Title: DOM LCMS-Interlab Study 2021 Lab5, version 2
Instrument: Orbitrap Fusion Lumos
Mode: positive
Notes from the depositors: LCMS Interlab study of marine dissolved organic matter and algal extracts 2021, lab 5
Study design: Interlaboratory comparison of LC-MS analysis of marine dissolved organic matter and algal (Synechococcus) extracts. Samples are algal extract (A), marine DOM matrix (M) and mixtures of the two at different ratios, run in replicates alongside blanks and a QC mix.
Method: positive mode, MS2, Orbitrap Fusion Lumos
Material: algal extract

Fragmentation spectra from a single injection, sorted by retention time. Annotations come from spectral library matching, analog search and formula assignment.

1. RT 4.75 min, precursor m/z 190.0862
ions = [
    (77.038,7,"C6H5+"),
    (91.054,23,"C7H7+"),
    (95.049,22,"C6H7O+"),
    (105.045,12),
    (106.065,8,"C7H8N+"),
    (117.070,4,"C9H9+"),
    (121.065,65,"C8H9O+"),
    (133.052,8,"C8H7NO+•"),
    (133.088,4),
    (134.096,21,"C9H12N+"),
    (135.104,14),
    (144.081,3,"C10H10N+"),
    (146.060,4,"C9H8NO+"),
    (147.068,20,"C9H9NO+•"),
    (147.104,4),
    (148.112,4),
    (148.977,3),
    (152.107,3),
    (161.120,4),
    (162.091,55,"C10H12NO+"),
    (175.063,5),
    (190.086,100,"C11H12NO2+ (precursor)")
]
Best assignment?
Composition C11H12NO2+; not identified further.

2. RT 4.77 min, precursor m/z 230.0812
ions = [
    (57.033,2,"C3H5O+"),
    (67.054,1,"C5H7+"),
    (73.076,2),
    (99.044,1,"C5H7O2+"),
    (103.054,2,"C8H7+"),
    (109.101,2),
    (120.965,2),
    (121.100,2),
    (121.972,2),
    (146.081,3),
    (160.076,2,"C10H10NO+"),
    (165.962,1),
    (166.065,1,"C12H8N+"),
    (174.091,3,"C11H12NO+"),
    (184.076,4,"C12H10NO+"),
    (188.070,5,"C11H10NO2+"),
    (188.107,3),
    (195.101,1),
    (202.086,7,"C12H12NO2+"),
    (202.122,3),
    (212.070,25,"C13H10NO2+"),
    (230.081,100,"C13H12NO3+ (precursor)")
]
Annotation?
Composition C13H12NO3+; not identified further.

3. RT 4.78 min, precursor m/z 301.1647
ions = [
    (57.033,13,"C3H5O+"),
    (67.054,12,"C5H7+"),
    (69.070,14,"C5H9+"),
    (79.054,17,"C6H7+"),
    (81.070,23,"C6H9+"),
    (93.070,25,"C7H9+"),
    (95.085,16,"C7H11+"),
    (107.085,13,"C8H11+"),
    (111.117,13,"C8H15+"),
    (119.085,15,"C9H11+"),
    (121.101,95,"C9H13+"),
    (131.085,13,"C10H11+"),
    (135.117,34,"C10H15+"),
    (139.112,47,"C9H15O+"),
    (145.101,25,"C11H13+"),
    (163.112,51,"C11H15O+"),
    (181.122,20,"C11H17O2+"),
    (185.117,23,"C10H17O3+"),
    (191.106,12,"C12H15O2+"),
    (227.128,37,"C12H19O4+"),
    (245.138,100,"C12H21O5+"),
    (301.164,63,"C15H25O6+ (precursor)")
]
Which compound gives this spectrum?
Composition C15H25O6+; not identified further.

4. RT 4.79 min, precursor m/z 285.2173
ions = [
    (67.054,1),
    (71.060,1),
    (81.070,2,"C6H9+"),
    (95.085,1),
    (99.044,1),
    (99.091,30,"C5H11N2+"),
    (123.117,1),
    (239.212,15,"C14H27N2O+"),
    (253.058,1),
    (267.207,1),
    (285.217,100,"C15H29N2O3+ (precursor)")
]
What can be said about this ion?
Likely formula C15H28N2O3 ([M+H]+, ion C15H29N2O3+).

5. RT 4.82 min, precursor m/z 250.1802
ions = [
    (91.054,2,"C7H7+"),
    (101.060,2,"C5H9O2+"),
    (107.073,3),
    (120.081,4,"C8H10N+"),
    (134.096,2,"C9H12N+"),
    (150.091,2,"C9H12NO+"),
    (150.128,2,"C10H16N+"),
    (152.107,1,"C9H14NO+"),
    (162.091,1),
    (176.143,2,"C12H18N+"),
    (177.110,2),
    (190.159,6,"C13H20N+"),
    (192.138,3,"C12H18NO+"),
    (204.138,4,"C13H18NO+"),
    (204.175,3,"C14H22N+"),
    (208.133,4,"C12H18NO2+"),
    (218.154,36,"C14H20NO+"),
    (232.097,2),
    (232.133,4),
    (232.169,8,"C15H22NO+"),
    (233.173,5),
    (250.180,100,"C15H24NO2+ (precursor)")
]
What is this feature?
Likely formula C15H23NO2 ([M+H]+, ion C15H24NO2+).

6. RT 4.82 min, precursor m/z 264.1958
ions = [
    (101.060,1),
    (107.073,1),
    (120.081,1,"C8H10N+"),
    (134.096,1,"C9H12N+"),
    (144.044,2),
    (148.112,1),
    (152.107,1),
    (164.107,1,"C10H14NO+"),
    (176.107,1),
    (177.151,1),
    (204.101,1),
    (204.138,1,"C13H18NO+"),
    (218.117,1),
    (218.154,1),
    (218.190,4,"C15H24N+"),
    (228.102,1),
    (232.133,1),
    (246.112,2),
    (246.149,3),
    (246.185,23,"C16H24NO+"),
    (250.090,1),
    (264.196,100,"C16H26NO2+ (precursor)")
]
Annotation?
Likely formula C16H25NO2 ([M+H]+, ion C16H26NO2+).
Ranked candidates for C16H25NO2 [M+H]+: 11-pyridin-4-ylundecanoic acid, O=C(O)CCCCCCCCCCc1ccncc1 10% | 11-pyridin-2-ylundecanoic acid, O=C(O)CCCCCCCCCCc1ccccn1 9% | other 81%

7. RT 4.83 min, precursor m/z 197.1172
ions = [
    (67.054,3),
    (79.054,4,"C6H7+"),
    (81.070,4,"C6H9+"),
    (91.054,11,"C7H7+"),
    (93.070,21,"C7H9+"),
    (95.049,7,"C6H7O+"),
    (105.070,20,"C8H9+"),
    (107.085,63,"C8H11+"),
    (109.065,5,"C7H9O+"),
    (109.101,6,"C8H13+"),
    (119.085,7,"C9H11+"),
    (121.065,6,"C8H9O+"),
    (123.044,3,"C7H7O2+"),
    (123.117,3,"C9H15+"),
    (133.101,68,"C10H13+"),
    (135.117,55,"C10H15+"),
    (137.060,3,"C8H9O2+"),
    (137.096,5,"C9H13O+"),
    (151.112,6,"C10H15O+"),
    (161.096,35,"C11H13O+"),
    (179.107,100,"C11H15O2+"),
    (197.117,71,"C11H17O3+ (precursor)")
]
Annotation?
[M+H]+, C11H16O3, CC1(C)CC(O)CC2(C)OC(=O)C=C12, Loliolide [level 2]. Compound class: Organoheterocyclic compounds / Benzofurans.

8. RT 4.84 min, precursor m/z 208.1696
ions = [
    (84.960,68),
    (93.070,6,"C7H9+"),
    (102.970,18),
    (106.065,7,"C7H8N+"),
    (120.081,11,"C8H10N+"),
    (120.981,8),
    (121.088,8),
    (134.096,17,"C9H12N+"),
    (137.047,15),
    (143.997,8),
    (148.076,9),
    (149.060,9),
    (152.071,6),
    (162.091,7),
    (162.128,15,"C11H16N+"),
    (176.071,10),
    (180.102,6),
    (180.138,51,"C11H18NO+"),
    (190.086,6),
    (190.123,8),
    (190.159,100,"C13H20N+"),
    (208.169,46,"C13H22NO+ (precursor)")
]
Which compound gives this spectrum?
Likely formula C13H21NO ([M+H]+, ion C13H22NO+).

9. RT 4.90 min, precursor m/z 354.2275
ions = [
    (70.065,2),
    (86.096,1),
    (109.101,1),
    (130.086,8,"C6H12NO2+"),
    (136.076,4,"C8H10NO+"),
    (137.083,3),
    (138.091,4,"C8H12NO+"),
    (150.091,8,"C9H12NO+"),
    (164.070,3,"C9H10NO2+"),
    (166.086,5,"C9H12NO2+"),
    (167.070,3,"C9H11O3+"),
    (276.196,2),
    (286.180,2),
    (301.082,2),
    (304.191,31,"C18H26NO3+"),
    (308.900,6),
    (318.206,15,"C19H28NO3+"),
    (322.201,1),
    (336.180,2),
    (336.217,61,"C19H30NO4+"),
    (354.227,100,"C19H32NO5+ (precursor)")
]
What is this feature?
Likely formula C19H31NO5 ([M+H]+, ion C19H32NO5+).

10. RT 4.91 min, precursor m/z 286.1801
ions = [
    (69.070,2,"C5H9+"),
    (85.064,2,"C5H9O+"),
    (93.070,2,"C7H9+"),
    (107.085,2,"C8H11+"),
    (121.101,2,"C9H13+"),
    (124.075,5,"C7H10NO+"),
    (135.116,4,"C10H15+"),
    (136.075,2,"C8H10NO+"),
    (145.101,1,"C11H13+"),
    (150.055,10,"C8H8NO2+"),
    (150.091,1,"C9H12NO+"),
    (163.111,3,"C11H15O+"),
    (169.086,2),
    (198.148,2,"C11H20NO2+"),
    (216.101,12,"C13H14NO2+"),
    (226.143,3),
    (226.159,1,"C16H20N+"),
    (230.117,3,"C14H16NO2+"),
    (240.159,1),
    (244.169,3,"C16H22NO+"),
    (251.127,2),
    (286.180,100,"C18H24NO2+ (precursor)")
]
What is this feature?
Likely formula C18H23NO2 ([M+H]+, ion C18H24NO2+).

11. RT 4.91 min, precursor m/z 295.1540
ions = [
    (57.033,18,"C3H5O+"),
    (59.049,77,"C3H7O+"),
    (75.044,19,"C3H7O2+"),
    (93.070,12,"C7H9+"),
    (95.049,12,"C6H7O+"),
    (103.075,100,"C5H11O2+"),
    (107.085,15,"C8H11+"),
    (109.065,14,"C7H9O+"),
    (119.085,12,"C9H11+"),
    (131.085,16,"C10H11+"),
    (135.080,12,"C9H11O+"),
    (145.101,15,"C11H13+"),
    (147.080,23,"C10H11O+"),
    (149.096,29,"C10H13O+"),
    (161.096,17,"C11H13O+"),
    (166.122,16),
    (173.096,13,"C12H13O+"),
    (191.106,13,"C12H15O2+"),
    (192.138,18),
    (259.132,11,"C16H19O3+"),
    (277.143,18,"C16H21O4+"),
    (295.153,39,"C16H23O5+ (precursor)")
]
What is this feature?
Likely formula C16H22O5 ([M+H]+, ion C16H23O5+).

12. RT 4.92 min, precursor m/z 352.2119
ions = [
    (150.091,11,"C9H12NO+"),
    (152.070,3,"C8H10NO2+"),
    (162.091,2),
    (164.106,3,"C10H14NO+"),
    (166.086,3,"C9H12NO2+"),
    (178.086,3,"C10H12NO2+"),
    (192.102,4,"C11H14NO2+"),
    (220.096,4,"C12H14NO3+"),
    (274.179,4,"C17H24NO2+"),
    (292.118,2),
    (302.174,47,"C18H24NO3+"),
    (306.206,5,"C18H28NO3+"),
    (316.154,4),
    (316.190,6,"C19H26NO3+"),
    (320.132,4),
    (320.185,9,"C18H26NO4+"),
    (334.128,2),
    (334.163,5),
    (334.201,62,"C19H28NO4+"),
    (334.238,4),
    (335.148,2),
    (352.211,100,"C19H30NO5+ (precursor)")
]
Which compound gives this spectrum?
Likely formula C19H29NO5 ([M+H]+, ion C19H30NO5+).
